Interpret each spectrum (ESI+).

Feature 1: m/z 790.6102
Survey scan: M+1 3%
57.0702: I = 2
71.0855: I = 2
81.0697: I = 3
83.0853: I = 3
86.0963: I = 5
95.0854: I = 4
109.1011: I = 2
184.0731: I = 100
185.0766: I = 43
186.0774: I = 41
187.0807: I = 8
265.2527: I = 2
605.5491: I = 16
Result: No annotation. It comes off at 18.7 min. Energy setting: 27.5.

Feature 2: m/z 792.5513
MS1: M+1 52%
57.0702: I = 25 C4H9+
67.0544: I = 22 C5H7+
71.0856: I = 25 C5H11+
79.0542: I = 18 C6H7+
81.0699: I = 26 C6H9+
83.0854: I = 14 C6H11+
85.1011: I = 18 C6H13+
91.0541: I = 22 C7H7+
93.0698: I = 19 C7H9+
95.0855: I = 31 C7H11+
97.1011: I = 13 C7H13+
105.0698: I = 14 C8H9+
109.1011: I = 17 C8H13+
117.0697: I = 15 C9H9+
119.0854: I = 14 C9H11+
131.0854: I = 17 C10H11+
341.3040: I = 13 C21H41O3+
651.5337: I = 100 C43H71O4+
Result: Level 3: PE 40:6 | C45H78NO8P | [M+H]+. Sum composition; the individual chains are not resolved. It comes off at 18.7 min. Energy setting: 27.5.

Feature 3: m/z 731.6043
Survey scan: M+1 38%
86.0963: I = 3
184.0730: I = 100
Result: The ion is C41H84N2O6P+. It comes off at 18.7 min. Energy setting: 27.5.

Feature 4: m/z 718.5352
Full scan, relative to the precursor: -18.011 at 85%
57.0702: I = 12 C4H9+
67.0543: I = 6 C5H7+
69.0699: I = 9 C5H9+
71.0856: I = 14 C5H11+
81.0698: I = 15 C6H9+
83.0855: I = 14 C6H11+
85.1011: I = 11 C6H13+
95.0854: I = 21 C7H11+
97.1011: I = 12 C7H13+
109.1011: I = 14 C8H13+
121.1010: I = 4 C9H13+
123.1166: I = 8 C9H15+
135.1166: I = 4 C10H15+
184.0730: I = 9
239.2362: I = 8 C16H31O+
265.2522: I = 10 C18H33O+
308.2932: I = 5 C20H38NO+
577.5181: I = 100 C37H69O4+
Result: The ion is C39H77NO8P+. Likely class: Glycerophospholipids. It comes off at 18.7 min. Energy setting: 27.5.

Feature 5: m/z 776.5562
67.0543: I = 39 C5H7+
69.0699: I = 23 C5H9+
79.0541: I = 26 C6H7+
81.0698: I = 47 C6H9+
91.0541: I = 28 C7H7+
93.0698: I = 39 C7H9+
95.0854: I = 43 C7H11+
105.0697: I = 22 C8H9+
107.0854: I = 23 C8H11+
109.1010: I = 21 C8H13+
119.0854: I = 25 C9H11+
121.1010: I = 26 C9H13+
131.0854: I = 20 C10H11+
133.1010: I = 21 C10H13+
184.0730: I = 57
387.2884: I = 100 C25H39O3+
390.2757: I = 28 C20H41NO4P+
413.3039: I = 36 C27H41O3+
Result: The ion is C45H79NO7P+. It comes off at 18.7 min. Energy setting: 27.5.

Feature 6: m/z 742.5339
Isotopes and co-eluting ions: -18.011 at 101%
57.0702: I = 7 C4H9+
67.0543: I = 15 C5H7+
69.0699: I = 9 C5H9+
71.0855: I = 6 C5H11+
81.0698: I = 23 C6H9+
83.0855: I = 12 C6H11+
85.1012: I = 7 C6H13+
93.0697: I = 6 C7H9+
95.0854: I = 21 C7H11+
97.1009: I = 10 C7H13+
109.1011: I = 15 C8H13+
121.1010: I = 10 C9H13+
123.1165: I = 8 C9H15+
135.1166: I = 8 C10H15+
184.0730: I = 81
265.2518: I = 6 C18H33O+
341.3056: I = 6 C21H41O3+
601.5179: I = 100 C39H69O4+
Result: The ion is C41H77NO8P+. It comes off at 18.7 min. Energy setting: 27.5.

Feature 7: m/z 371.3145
55.0545: I = 2 C4H7+
57.0702: I = 18 C4H9+
71.0855: I = 26 C5H11+
83.0490: I = 3
101.0596: I = 32 C5H9O2+
111.0439: I = 37 C6H7O2+
129.0544: I = 100 C6H9O3+
147.0649: I = 98 C6H11O4+
Result: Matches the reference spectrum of Di(2-ethylhexyl) adipate. Formula C22H42O4, ion [M+H]+, structure CCCCC(CC)COC(=O)CCCCC(=O)OCC(CC)CCCC. Isomers are not excluded. It comes off at 18.7 min. Energy setting: 27.5.

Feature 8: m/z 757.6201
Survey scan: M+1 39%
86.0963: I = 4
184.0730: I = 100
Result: [M+H]+ of SM 38:2;O2, C43H85N2O6P. It comes off at 18.8 min. Energy setting: 27.5.

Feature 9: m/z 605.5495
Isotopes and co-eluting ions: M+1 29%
55.0546: I = 14 C4H7+
57.0702: I = 70 C4H9+
67.0543: I = 39 C5H7+
69.0699: I = 49 C5H9+
71.0856: I = 73 C5H11+
81.0698: I = 66 C6H9+
83.0854: I = 65 C6H11+
85.1011: I = 45 C6H13+
95.0854: I = 100 C7H11+
97.1011: I = 60 C7H13+
109.1011: I = 65 C8H13+
111.1167: I = 29 C8H15+
121.1009: I = 29 C9H13+
123.1167: I = 27 C9H15+
135.1166: I = 26 C10H15+
137.1323: I = 14 C10H17+
265.2512: I = 17 C18H33O+
605.5489: I = 93 C39H73O4+ (precursor)
Result: Ion C39H73O4+, likely [M+H-H2O]+ of C39H74O5; structure open. It comes off at 18.8 min. Energy setting: 27.5.

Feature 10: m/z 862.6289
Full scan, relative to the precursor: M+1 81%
86.0963: I = 4 C5H12N+
184.0730: I = 100
Result: Ion C50H89NO8P+, likely [M+H]+ of C50H88NO8P; structure open. It comes off at 18.8 min. Energy setting: 27.5.

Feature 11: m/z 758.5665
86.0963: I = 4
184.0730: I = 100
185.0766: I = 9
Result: Ion C42H81NO8P+, likely [M+H]+ of C42H80NO8P; structure open. It comes off at 18.8 min. Energy setting: 27.5.

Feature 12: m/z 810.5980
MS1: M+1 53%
86.0963: I = 4 C5H12N+
184.0730: I = 100
Result: Ion C46H85NO8P+, likely [M+H]+ of C46H84NO8P; structure open. It comes off at 18.8 min. Energy setting: 27.5.

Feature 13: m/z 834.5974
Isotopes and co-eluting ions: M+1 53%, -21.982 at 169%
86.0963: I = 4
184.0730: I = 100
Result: Ion C48H85NO8P+, likely [M+H]+ of C48H84NO8P; structure open. It comes off at 18.8 min. Energy setting: 27.5.

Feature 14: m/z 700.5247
67.0544: I = 7 C5H7+
69.0699: I = 10 C5H9+
81.0698: I = 16 C6H9+
83.0854: I = 10 C6H11+
93.0699: I = 5 C7H9+
95.0854: I = 17 C7H11+
97.0646: I = 4 C6H9O+
97.1010: I = 7 C7H13+
107.0854: I = 5 C8H11+
109.1010: I = 9 C8H13+
121.1008: I = 6 C9H13+
123.1166: I = 6 C9H15+
133.1010: I = 3
135.1165: I = 5 C10H15+
266.2834: I = 10 C18H36N+
279.2676: I = 8 C19H35O+
337.2728: I = 100 C21H37O3+
364.2600: I = 19 C18H39NO4P+
Result: The ion is C39H75NO7P+. It comes off at 18.8 min. Energy setting: 27.5.

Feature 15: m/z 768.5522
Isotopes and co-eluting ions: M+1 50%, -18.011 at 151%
57.0702: I = 37 C4H9+
67.0543: I = 21 C5H7+
71.0855: I = 33 C5H11+
81.0698: I = 30 C6H9+
85.1010: I = 26 C6H13+
91.0541: I = 22 C7H7+
93.0697: I = 17 C7H9+
95.0854: I = 46 C7H11+
97.1010: I = 20 C7H13+
109.1011: I = 23 C8H13+
119.0853: I = 24 C9H11+
184.0730: I = 47
203.1792: I = 20 C15H23+
341.3041: I = 70 C21H41O3+
342.3077: I = 94
343.3107: I = 51
628.5352: I = 19
629.5397: I = 100
Result: The ion is C43H79NO8P+. Likely class: Glycerophospholipids. It comes off at 18.8 min. Energy setting: 27.5.

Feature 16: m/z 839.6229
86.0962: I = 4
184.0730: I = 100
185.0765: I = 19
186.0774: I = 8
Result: Unknown. It comes off at 18.8 min. Energy setting: 27.5.

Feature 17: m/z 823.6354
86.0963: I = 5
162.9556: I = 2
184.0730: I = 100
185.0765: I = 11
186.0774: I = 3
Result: No confident match or formula. It comes off at 18.8 min. Energy setting: 27.5.

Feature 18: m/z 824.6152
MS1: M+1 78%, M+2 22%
86.0963: I = 4 C5H12N+
162.9553: I = 3
184.0730: I = 100
185.0765: I = 3
Result: The ion is C47H87NO8P+. It comes off at 18.9 min. Energy setting: 27.5.

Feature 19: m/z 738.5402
67.0543: I = 35 C5H7+
69.0699: I = 24 C5H9+
79.0541: I = 22 C6H7+
81.0698: I = 51 C6H9+
91.0540: I = 31 C7H7+
93.0698: I = 32 C7H9+
95.0854: I = 43 C7H11+
107.0852: I = 25 C8H11+
119.0854: I = 35 C9H11+
121.1008: I = 31 C9H13+
129.0542: I = 21 C6H9O3+
133.1008: I = 30 C10H13+
184.0731: I = 43
203.1790: I = 34 C15H23+
280.2992: I = 32 C19H38N+
293.2841: I = 22 C20H37O+
361.2730: I = 100 C23H37O3+
378.2759: I = 70 C19H41NO4P+
Result: The ion is C42H77NO7P+. It comes off at 18.9 min. Energy setting: 27.5.

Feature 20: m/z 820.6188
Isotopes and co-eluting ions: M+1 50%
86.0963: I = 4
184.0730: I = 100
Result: ether phosphatidylcholine; PC O-40:6; C48H86NO7P; [M+H]+. Sum composition; the individual chains are not resolved. It comes off at 18.9 min. Energy setting: 27.5.

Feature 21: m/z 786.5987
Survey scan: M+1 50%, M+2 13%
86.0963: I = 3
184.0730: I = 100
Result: The ion is C44H85NO8P+. It comes off at 18.9 min. Energy setting: 27.5.

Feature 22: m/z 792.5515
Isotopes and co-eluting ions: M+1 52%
57.0702: I = 26 C4H9+
67.0543: I = 21 C5H7+
71.0855: I = 26 C5H11+
79.0542: I = 17 C6H7+
81.0698: I = 26 C6H9+
83.0854: I = 15 C6H11+
85.1011: I = 20 C6H13+
91.0541: I = 19 C7H7+
93.0698: I = 19 C7H9+
95.0854: I = 32 C7H11+
97.1011: I = 15 C7H13+
105.0697: I = 12 C8H9+
109.1010: I = 18 C8H13+
119.0853: I = 15 C9H11+
131.0851: I = 15 C10H11+
184.0731: I = 18
341.3043: I = 16 C21H41O3+
651.5327: I = 100 C43H71O4+
Result: The ion is C45H79NO8P+. Likely class: Glycerophospholipids. It comes off at 18.9 min. Energy setting: 27.5.

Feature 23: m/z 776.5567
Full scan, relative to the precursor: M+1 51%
67.0543: I = 19 C5H7+
69.0700: I = 11 C5H9+
79.0541: I = 16 C6H7+
81.0699: I = 23 C6H9+
91.0541: I = 14 C7H7+
93.0698: I = 19 C7H9+
95.0854: I = 23 C7H11+
105.0696: I = 12 C8H9+
107.0854: I = 11 C8H11+
109.1012: I = 10 C8H13+
119.0852: I = 15 C9H11+
121.1010: I = 12 C9H13+
133.1009: I = 11 C10H13+
184.0730: I = 70
185.0767: I = 15
292.2988: I = 13 C20H38N+
387.2884: I = 100 C25H39O3+
390.2755: I = 30 C20H41NO4P+
Result: The ion is C45H79NO7P+. It comes off at 18.9 min. Energy setting: 27.5.

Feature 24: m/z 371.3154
55.0545: I = 3 C4H7+
57.0702: I = 17 C4H9+
71.0855: I = 28 C5H11+
83.0490: I = 3
101.0595: I = 32 C5H9O2+
111.0439: I = 39 C6H7O2+
129.0544: I = 100 C6H9O3+
147.0649: I = 96 C6H11O4+
Result: C22H42O4, seen as [M+H]+. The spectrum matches Di(2-ethylhexyl) adipate, C(CCCC(=O)OCC(CC)CCCC)C(=O)OCC(CC)CCCC (MSI level 2). It comes off at 18.9 min. Energy setting: 27.5.

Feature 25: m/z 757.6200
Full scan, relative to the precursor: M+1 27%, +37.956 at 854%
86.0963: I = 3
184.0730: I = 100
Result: [M+H]+ of SM 38:2;O2, C43H85N2O6P. It comes off at 18.9 min. Energy setting: 27.5.

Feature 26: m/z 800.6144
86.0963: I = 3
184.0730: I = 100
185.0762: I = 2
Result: The ion is C45H87NO8P+. It comes off at 19.0 min. Energy setting: 27.5.

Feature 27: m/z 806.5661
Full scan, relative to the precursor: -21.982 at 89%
57.0701: I = 3
58.0654: I = 3
67.0543: I = 4 C5H7+
71.0855: I = 4
79.0539: I = 3
81.0698: I = 6 C6H9+
83.0854: I = 3
86.0963: I = 4 C5H12N+
91.0541: I = 4
93.0698: I = 4
95.0854: I = 8 C7H11+
97.1011: I = 4
109.1011: I = 4
131.0851: I = 4
179.9818: I = 15
184.0730: I = 100
343.1937: I = 8
665.5499: I = 16 C44H73O4+
Result: The ion is C46H81NO8P+. Likely class: Glycerophospholipids. It comes off at 19.0 min. Energy setting: 27.5.

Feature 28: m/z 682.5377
67.0544: I = 31
69.0700: I = 23
79.0542: I = 15 C6H7+
81.0697: I = 44 C6H9+
83.0853: I = 17 C6H11+
91.0541: I = 15
93.0697: I = 19 C7H9+
95.0853: I = 47 C7H11+
105.0696: I = 21 C8H9+
107.0857: I = 15 C8H11+
109.1012: I = 18 C8H13+
119.0855: I = 29 C9H11+
121.1010: I = 24 C9H13+
131.0854: I = 20 C10H11+
133.1012: I = 24 C10H13+
159.1165: I = 10 C12H15+
175.1486: I = 15 C13H19+
337.2725: I = 100 C21H37O3+
Result: Level 3: C43H68O5 | [M+NH4]+ | DG 18:2_22:6 or isomer. Chain lengths come from the fragments; sn-positions and double-bond positions are open. It comes off at 19.0 min. Energy setting: 27.5.

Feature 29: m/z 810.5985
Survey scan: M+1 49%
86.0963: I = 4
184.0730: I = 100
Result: Ion C46H85NO8P+, likely [M+H]+ of C46H84NO8P; structure open. It comes off at 19.0 min. Energy setting: 27.5.

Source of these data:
Mass spectrometer: Thermo Q Exactive Orbitrap
Run details: run type: pooled QC; method: positive mode; sample source: Heart; material: Heart; treatment: High Fat Diet; genotype: CHCHD10 S55L Het
Project: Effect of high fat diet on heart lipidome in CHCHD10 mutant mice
